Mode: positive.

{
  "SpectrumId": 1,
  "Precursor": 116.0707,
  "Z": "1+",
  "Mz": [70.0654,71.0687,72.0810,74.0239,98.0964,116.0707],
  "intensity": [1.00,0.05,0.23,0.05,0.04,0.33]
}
The ion is C5H10NO2+. Possibly formed in the source. Eluted at 45 s.
Fragment ions: 116.0707 C5H10NO2+ precursor | 74.0239 C2H4NO2+ loss of C3H6 | 72.0810 C4H10N+ loss of CO2 | 70.0654 C4H8N+ loss of CH2O2

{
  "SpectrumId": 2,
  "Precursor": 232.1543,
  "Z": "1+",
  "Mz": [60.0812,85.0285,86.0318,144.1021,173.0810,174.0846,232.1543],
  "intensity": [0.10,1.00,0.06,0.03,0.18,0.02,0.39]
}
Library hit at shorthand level: CAR 4:0 | C11H21NO4 | [M+H]+. (acylcarnitine). Eluted at 46 s.
Fragment ions: 232.1543 C11H22NO4+ precursor | 173.0810 C8H13O4+ loss of C3H9N | 144.1021 C7H14NO2+ loss of C4H8O2 | 85.0285 C4H5O2+ | 60.0812 C3H10N+

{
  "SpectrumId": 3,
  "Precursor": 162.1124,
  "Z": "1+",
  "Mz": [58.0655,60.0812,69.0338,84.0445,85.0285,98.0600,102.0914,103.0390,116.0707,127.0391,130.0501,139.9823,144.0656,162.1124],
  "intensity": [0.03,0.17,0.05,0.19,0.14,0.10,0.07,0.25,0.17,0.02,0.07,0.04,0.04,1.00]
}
The ion is C7H16NO3+. Eluted at 53 s.
Fragment ions: 162.1124 C7H16NO3+ precursor | 116.0707 C5H10NO2+ loss of C2H6O | 103.0390 C4H7O3+ loss of C3H9N | 102.0914 C5H12NO+ loss of C2H4O2 | 98.0600 C5H8NO+ loss of C2H8O2 | 85.0285 C4H5O2+ loss of C3H11NO | 84.0445 C4H6NO+ loss of C3H10O2 | 69.0338 C4H5O+ loss of C3H11NO2 | 60.0812 C3H10N+ | 58.0655 C3H8N+

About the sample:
Sample origin: Mus musculus
MS platform: Q-Exactive
Preparation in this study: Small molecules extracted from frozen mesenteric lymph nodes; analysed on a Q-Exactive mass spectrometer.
Medium: high-fat diet
Treatment: room air control
Genotype: LDLR knockout
Time: 8 weeks
Material: mesenteric lymph node
Latitude and longitude as deposited: 32.84 N, 117.26 W
Dataset: Mouse Mesenteric Lymph Node Metabolites
